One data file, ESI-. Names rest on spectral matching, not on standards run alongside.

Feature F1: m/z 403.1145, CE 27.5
132.0445 20.1 = C8H6NO-
160.0397 12.5 = C9H6NO2-
176.0344 11.0 = C9H6NO3-
190.0503 22.4 = C10H8NO3-
224.0950 18.0 = C14H12N2O-•
239.1186 33.2 = C15H15N2O-
241.0974 13.1 = C14H13N2O2-
253.0614 31.0 = C14H9N2O3-
255.1131 9.4 = C15H15N2O2-
268.0847 13.7 = C15H12N2O3-•
281.0930 10.1 = C16H13N2O3-
283.1087 77.6 = C16H15N2O3-
309.0879 20.0 = C17H13N2O4- loss of C2H6O4
327.0986 82.1 = C17H15N2O5- loss of C2H4O3
328.1016 9.5
371.0883 100.0 = C18H15N2O7- loss of CH4O
372.0909 13.6
403.1145 46.0 = C19H19N2O8- (precursor)
Interpretation: C19H19N2O8-; most likely C19H20N2O8 as [M-H]-. No structure assigned.

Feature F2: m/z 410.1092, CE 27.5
59.0125 6.3
65.9970 6.0
72.9918 43.4
93.0335 31.8
133.0283 7.2
135.0442 19.3 = C8H7O2-
137.0231 9.2
147.0439 14.5
148.0394 6.2 = C8H6NO2-
150.0548 11.2
162.0550 6.8 = C9H8NO2-
173.0448 100.0 = C7H9O5-
174.0560 22.9 = C10H8NO2-
191.0557 34.5 = C7H11O6-
192.0292 8.1 = C9H6NO4-
192.0660 16.0 = C10H10NO3-
218.0449 19.9 = C11H8NO4-
236.0560 89.1 = C11H10NO5-
Interpretation: Ion formula C18H20NO10-; adduct and structure open. Likely class: Organooxygen compounds.

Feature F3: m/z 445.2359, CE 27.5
78.9578 6.0
110.9841 4.7
277.2171 100.0 = C18H29O2-
278.2204 12.1
445.2357 6.7 = C22H38O7P- (precursor)
Interpretation: C22H38O7P-; most likely C22H39O7P as [M-H]-. No structure assigned. Likely class: Glycerophospholipids.
Structure candidates for C22H39O7P [M-H]-, most likely first: CCC=CCC=CCC=CCCCCCCCC(=O)OCC(O)COP(=O)(O)OC (in silico): 13%; CCC=CCC=CCC=CCCCCCCCC(=O)OC(CO)COP(=O)(O)OC (in silico): 4%; something else: 83%

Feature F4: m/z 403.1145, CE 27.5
132.0444 15.9 = C8H6NO-
158.0238 7.6
160.0396 9.1 = C9H6NO2-
176.0346 8.7 = C9H6NO3-
190.0503 17.7 = C10H8NO3-
224.0945 12.0 = C14H12N2O-•
239.1187 26.8 = C15H15N2O-
241.0977 11.8 = C14H13N2O2-
253.0616 24.2 = C14H9N2O3-
255.1136 7.5 = C15H15N2O2-
267.0776 7.8 = C15H11N2O3-
268.0849 12.8 = C15H12N2O3-•
281.0928 9.0 = C16H13N2O3-
283.1088 67.8 = C16H15N2O3-
309.0881 24.9 = C17H13N2O4- loss of C2H6O4
327.0985 54.7 = C17H15N2O5- loss of C2H4O3
371.0882 64.9 = C18H15N2O7- loss of CH4O
403.1144 100.0 = C19H19N2O8- (precursor)
Interpretation: C19H19N2O8-; most likely C19H20N2O8 as [M-H]-. No structure assigned.

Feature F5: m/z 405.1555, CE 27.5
122.0363 8.6
227.0709 13.1 = C14H11O3-
243.1024 100.0 = C15H15O3-
244.1058 8.8
Interpretation: C21H25O8-; most likely C21H26O8 as [M-H]-. No structure assigned. Likely class: Stilbenes.

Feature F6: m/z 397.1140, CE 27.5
93.0334 5.9
121.0284 11.1 = C7H5O2-
147.0442 5.4 = C9H7O2-
149.0236 73.5 = C8H5O3-
164.0471 49.9 = C9H8O3-•
173.0448 11.9 = C7H9O5-
191.0555 6.4 = C7H11O6-
223.0607 100.0 = C11H11O5-
224.0641 6.5
397.1126 4.4 = C18H21O10- (precursor)
Interpretation: C18H21O10-; most likely C18H22O10 as [M-H]-. No structure assigned.
Structure candidates for C18H22O10 [M-H]-, most likely first: 3-O-sinapoylquinic acid, COc1cc(C=CC(=O)OC2CC(O)(C(=O)O)CC(O)C2O)cc(OC)c1O: 7%; 4-Sinapoylquinic acid, COc1cc(C=CC(=O)OC2C(O)CC(O)(C(=O)O)CC2O)cc(OC)c1O: 5%; something else: 88%

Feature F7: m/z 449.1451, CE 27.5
59.0125 27.1
71.0123 11.9
85.0282 12.8
93.0333 37.6
111.0441 11.2 = C6H7O2-
155.1068 43.7 = C9H15O2-
173.0448 100.0 = C7H9O5-
187.0757 94.5 = C12H11O2-
191.0554 74.9 = C7H11O6-
199.0969 20.1 = C10H15O4-
202.0630 15.7 = C12H10O3-•
203.1068 10.5 = C13H15O2-
213.0912 14.6 = C14H13O2-
231.0664 30.9 = C13H11O4-
231.1021 53.5 = C14H15O3-
257.0816 20.7 = C15H13O4-
275.0925 86.0 = C15H15O5-
317.1596 16.7
Interpretation: C22H25O10-; most likely C22H26O10 as [M-H]-. No structure assigned. Likely class: Organooxygen compounds.

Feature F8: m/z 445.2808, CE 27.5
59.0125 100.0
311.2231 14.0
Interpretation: Unassigned.

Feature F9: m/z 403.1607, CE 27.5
59.0125 10.2
73.0282 7.3
137.0962 20.1 = C9H13O-
155.1068 100.0 = C9H15O2-
156.1102 5.4
181.0863 4.0 = C10H13O3-
199.0969 60.5 = C10H15O4-
241.1079 4.1 = C12H17O5-
Interpretation: C18H27O10-; most likely C18H28O10 as [M-H]-. No structure assigned.

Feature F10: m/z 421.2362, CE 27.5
78.9578 32.1
110.9842 50.0
152.9950 4.4 = C3H6O5P-
185.0213 100.0 = C4H10O6P-
253.2170 25.4 = C16H29O2-
Interpretation: C20H38O7P-; most likely C20H39O7P as [M-H]-. No structure assigned.
Structure candidates for C20H39O7P [M-H]-, most likely first: CCCCCCC=CCCCCCCCC(=O)OCC(O)COP(=O)(O)OC (in silico): 17%; something else: 83%

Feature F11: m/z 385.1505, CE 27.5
59.0125 28.9
69.0333 27.7
71.0126 17.0
125.0234 62.6 = C6H5O3-
137.0235 100.0 = C7H5O3-
146.0365 19.0 = C9H6O2-•
161.0963 20.4 = C11H13O-
164.0108 25.6
165.0186 78.8 = C8H5O4-
167.0343 35.1 = C8H7O4-
175.0758 37.5 = C11H11O2-
179.0344 21.3 = C9H7O4-
179.1071 68.1 = C11H15O2-
203.0706 17.4 = C12H11O3-
223.0972 84.7 = C12H15O4-
229.0867 31.8
323.1290 24.0
367.1185 53.3
Interpretation: C18H25O9-; most likely C18H26O9 as [M-H]-. No structure assigned.

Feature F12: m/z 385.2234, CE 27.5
59.0125 4.9
249.1859 6.7 = C16H25O2-
267.1965 100.0 = C16H27O3-
268.1997 10.2
275.1655 12.8 = C17H23O3-
293.1760 69.3 = C17H25O4- loss of C3H8O3
294.1786 7.4
311.1861 12.4 = C17H27O5- loss of C3H6O2
367.2126 7.5 = C20H31O6- loss of H2O
385.2231 59.1 = C20H33O7- (precursor)
Interpretation: Ion formula C20H33O7-; adduct and structure open.

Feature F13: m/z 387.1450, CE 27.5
59.0126 7.6
97.0284 10.9
109.0284 35.7
123.0440 26.3
125.0234 21.2 = C6H5O3-
137.0234 11.5 = C7H5O3-
149.0236 8.4 = C8H5O3-
151.0392 13.8 = C8H7O3-
161.0600 8.9 = C10H9O2-
187.0389 7.6
203.0708 22.4 = C12H11O3-
205.0499 14.0 = C11H9O4-
225.1121 8.5 = C12H17O4-
245.0815 25.4 = C14H13O4-
289.0717 100.0 = C15H13O6- loss of C6H10O
290.0745 7.6
343.1185 15.5 = C19H19O6- loss of C2H4O
387.1453 41.4 = C21H23O7- (precursor)
Interpretation: C21H23O7-; most likely C21H24O7 as [M-H]-. No structure assigned.

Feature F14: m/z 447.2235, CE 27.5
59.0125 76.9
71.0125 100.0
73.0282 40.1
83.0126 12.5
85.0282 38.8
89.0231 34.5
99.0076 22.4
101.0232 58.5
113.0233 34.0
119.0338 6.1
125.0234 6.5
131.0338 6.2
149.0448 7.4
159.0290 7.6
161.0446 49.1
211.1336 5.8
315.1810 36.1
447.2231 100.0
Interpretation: Not annotated.

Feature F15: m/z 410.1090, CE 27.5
72.9918 54.4
93.0333 19.3
111.0441 5.7
135.0442 20.0 = C8H7O2-
137.0233 7.5
147.0442 12.3 = C9H7O2-
150.0553 10.0 = C8H8NO2-
155.0338 5.4
162.0551 12.2 = C9H8NO2-
165.0547 7.8 = C9H9O3-
173.0447 100.0 = C7H9O5-
174.0560 21.9 = C10H8NO2-
191.0554 37.1 = C7H11O6-
192.0295 5.7 = C9H6NO4-
192.0662 17.9 = C10H10NO3-
218.0456 17.1 = C11H8NO4-
236.0560 90.4 = C11H10NO5-
237.0596 5.9
Interpretation: Ion formula C18H20NO10-; adduct and structure open. Likely class: Organooxygen compounds.

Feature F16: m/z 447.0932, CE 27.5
227.0346 44.6 = C13H7O4-
228.0383 2.9
255.0298 52.6
256.0354 6.8
284.0327 37.1 = C15H8O6-•
285.0399 22.7 = C15H9O6-
447.0931 100.0 = C21H19O11- (precursor)
Interpretation: Neutral formula C21H20O11 ([M-H]-); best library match Kaempferol-3-O-glucoside, SMILES c1(-c2oc3cc(O)cc(O)c3c(=O)c2OC2OC(CO)C(O)C(O)C2O)ccc(O)cc1. Regioisomers cannot be ruled out by MS2.

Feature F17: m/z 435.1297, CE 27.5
59.0125 37.8
81.0333 10.1
83.0125 4.9
93.0333 8.0
119.0491 10.0
123.0441 32.5 = C7H7O2-
125.0234 15.2 = C6H5O3-
167.0341 71.9 = C8H7O4-
179.0341 8.3 = C9H7O4-
273.0767 100.0 = C15H13O5-
274.0801 7.9
Interpretation: Level 2: Phloridzin | C21H24O10 | [M-H]- | O=C(CCc1ccc(O)cc1)c1c(O)cc(O)cc1OC1OC(CO)C(O)C(O)C1O Regioisomers cannot be ruled out by MS2.

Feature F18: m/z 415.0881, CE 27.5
81.0332 4.6
123.0441 36.5
125.0234 7.1 = C6H5O3-
167.0341 100.0 = C8H7O4-
168.0375 5.9
191.0342 21.4 = C10H7O4-
209.0454 8.2 = C10H9O5-
371.0975 10.9 = C16H19O10- loss of CO2
Interpretation: C17H19O12-; most likely C17H20O12 as [M-H]-. No structure assigned. Likely class: Organooxygen compounds.
Structure candidates for C17H20O12 [M-H]-, most likely first: CC(=O)c1c(O)cc(OC2OC(COC(=O)CC(=O)O)C(O)C(O)C2O)cc1O (in silico): 9%; CC(=O)c1c(O)cc(O)cc1OC1OC(COC(=O)CC(=O)O)C(O)C(O)C1O (in silico): 3%; something else: 88%

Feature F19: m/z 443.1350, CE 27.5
223.0397 100.0
224.0451 13.4
238.0633 69.8 = C15H10O3-•
239.0703 28.0 = C15H11O3-
281.0820 5.4 = C17H13O4-
Interpretation: C23H23O9-; most likely C23H24O9 as [M-H]-. No structure assigned.

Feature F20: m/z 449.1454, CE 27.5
59.0125 12.8
85.0282 11.9
87.0075 9.3
93.0333 13.1
155.1068 8.2 = C9H15O2-
173.0447 36.2 = C7H9O5-
173.0599 8.6 = C11H9O2-
187.0757 55.3 = C12H11O2-
191.0554 100.0 = C7H11O6-
201.0552 9.2 = C12H9O3-
202.0630 23.2 = C12H10O3-•
213.0916 16.0 = C14H13O2-
215.0709 18.8 = C13H11O3-
229.0870 9.5 = C14H13O3-
231.1022 37.2 = C14H15O3-
257.0815 11.7 = C15H13O4-
275.0925 58.8 = C15H15O5-
449.1475 9.3 = C22H25O10- (precursor)
Interpretation: C22H25O10-; most likely C22H26O10 as [M-H]-. No structure assigned. Likely class: Organooxygen compounds.

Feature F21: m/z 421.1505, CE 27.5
59.0125 19.6
71.0125 8.9
85.0282 4.7
101.0235 5.8 = C4H5O3-
109.0284 14.3
113.0232 4.2
137.0236 70.4 = C7H5O3-
138.0304 4.3
197.0598 4.1 = C13H9O2-
209.0602 13.3 = C14H9O2-
227.0710 100.0 = C14H11O3-
228.0744 9.4
244.0739 57.7 = C14H12O4-•
259.0975 82.7 = C15H15O4-
260.1009 6.9
Interpretation: C21H25O9-; most likely C21H26O9 as [M-H]-. No structure assigned.

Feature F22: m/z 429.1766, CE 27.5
59.0125 36.3
71.0125 9.1
73.0282 16.2
85.0282 4.7
101.0234 4.8 = C4H5O3-
163.1119 11.5 = C11H15O-
181.1226 70.0 = C11H17O2-
182.1259 4.2
225.1127 100.0 = C12H17O4-
226.1162 6.6
Interpretation: C20H29O10-; most likely C20H30O10 as [M-H]-. No structure assigned.

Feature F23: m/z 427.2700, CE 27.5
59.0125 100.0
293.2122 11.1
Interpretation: No confident match or formula.

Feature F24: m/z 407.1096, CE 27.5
59.0125 18.7
82.0286 10.4
173.0448 11.8 = C7H9O5-
231.0770 11.9 = C12H11N2O3-
243.0421 20.1
244.0477 11.2
244.0981 14.0 = C14H14NO3-
255.0297 22.2
257.0559 14.7 = C13H9N2O4-
259.0721 45.2 = C13H11N2O4-
271.0722 23.2 = C14H11N2O4-
287.1037 75.5 = C15H15N2O4-
291.0980 10.9 = C14H15N2O5-
313.0830 100.0 = C16H13N2O5- loss of C2H6O4
314.0863 10.8
331.0933 58.9 = C16H15N2O6- loss of C2H4O3
375.0826 22.7 = C17H15N2O8- loss of CH4O
407.1103 45.6 = C18H19N2O9- (precursor)
Interpretation: C18H19N2O9-; most likely C18H20N2O9 as [M-H]-. No structure assigned.

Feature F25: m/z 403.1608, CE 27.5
137.0962 13.2 = C9H13O-
155.1068 90.1 = C9H15O2-
156.1101 4.9
199.0969 100.0 = C10H15O4-
200.1003 6.3
241.1076 6.0 = C12H17O5-
Interpretation: C18H27O10-; most likely C18H28O10 as [M-H]-. No structure assigned.

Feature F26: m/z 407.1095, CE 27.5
59.0125 18.0
82.0286 10.1
93.0334 11.1
173.0448 28.1 = C7H9O5-
191.0561 11.5 = C7H11O6-
231.0774 12.8 = C12H11N2O3-
243.0407 22.0 = C12H7N2O4-
244.0485 10.2 = C12H8N2O4-•
244.0985 12.8 = C14H14NO3-
257.0569 16.4 = C13H9N2O4-
259.0720 48.1 = C13H11N2O4-
271.0720 24.0 = C14H11N2O4-
287.1039 77.0 = C15H15N2O4-
291.0985 12.6 = C14H15N2O5-
313.0829 100.0 = C16H13N2O5- loss of C2H6O4
331.0933 65.5 = C16H15N2O6- loss of C2H4O3
375.0830 24.7 = C17H15N2O8- loss of CH4O
407.1111 60.8 = C18H19N2O9- (precursor)
Interpretation: C18H19N2O9-; most likely C18H20N2O9 as [M-H]-. No structure assigned.

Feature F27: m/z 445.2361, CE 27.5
78.9578 7.1
110.9842 5.2
277.2172 100.0 = C18H29O2-
278.2209 11.1
445.2363 7.1 = C22H38O7P- (precursor)
Interpretation: C22H38O7P-; most likely C22H39O7P as [M-H]-. No structure assigned.
Structure candidates for C22H39O7P [M-H]-, most likely first: CCC=CCC=CCC=CCCCCCCCC(=O)OCC(O)COP(=O)(O)OC (in silico): 13%; CCC=CCC=CCC=CCCCCCCCC(=O)OC(CO)COP(=O)(O)OC (in silico): 4%; something else: 83%

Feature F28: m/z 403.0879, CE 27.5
59.0124 18.4
71.0126 7.7
72.9918 26.5
85.0282 17.3
93.0333 35.0
109.0284 11.1
111.0440 10.1
121.0285 9.4 = C7H5O2-
123.0440 19.6
137.0235 38.1 = C7H5O3-
139.0390 12.2 = C7H7O3-
149.0237 13.8 = C8H5O3-
157.0500 10.1 = C7H9O4-
167.0341 41.8 = C8H7O4-
173.0448 100.0 = C7H9O5-
191.0555 92.2 = C7H11O6-
193.0134 8.5 = C9H5O5-
229.0346 7.0 = C9H9O7-
Interpretation: C16H19O12-; most likely C16H20O12 as [M-H]-. No structure assigned. Likely class: Organooxygen compounds.

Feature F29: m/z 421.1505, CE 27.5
59.0125 19.6
71.0125 8.9
85.0282 4.7
101.0235 5.8 = C4H5O3-
109.0284 14.3
113.0232 4.2
137.0236 70.4 = C7H5O3-
138.0304 4.3
197.0598 4.1 = C13H9O2-
209.0602 13.3 = C14H9O2-
227.0710 100.0 = C14H11O3-
228.0744 9.4
244.0739 57.7 = C14H12O4-•
259.0975 82.7 = C15H15O4-
260.1009 6.9
Interpretation: C21H25O9-; most likely C21H26O9 as [M-H]-. No structure assigned.

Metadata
Species named by the depositors: Dioscorea bulbifera
MS platform: Q Exactive
Data set: Reference metabolome of Dioscorea bulbifera, several tissues, redundant spectra removed
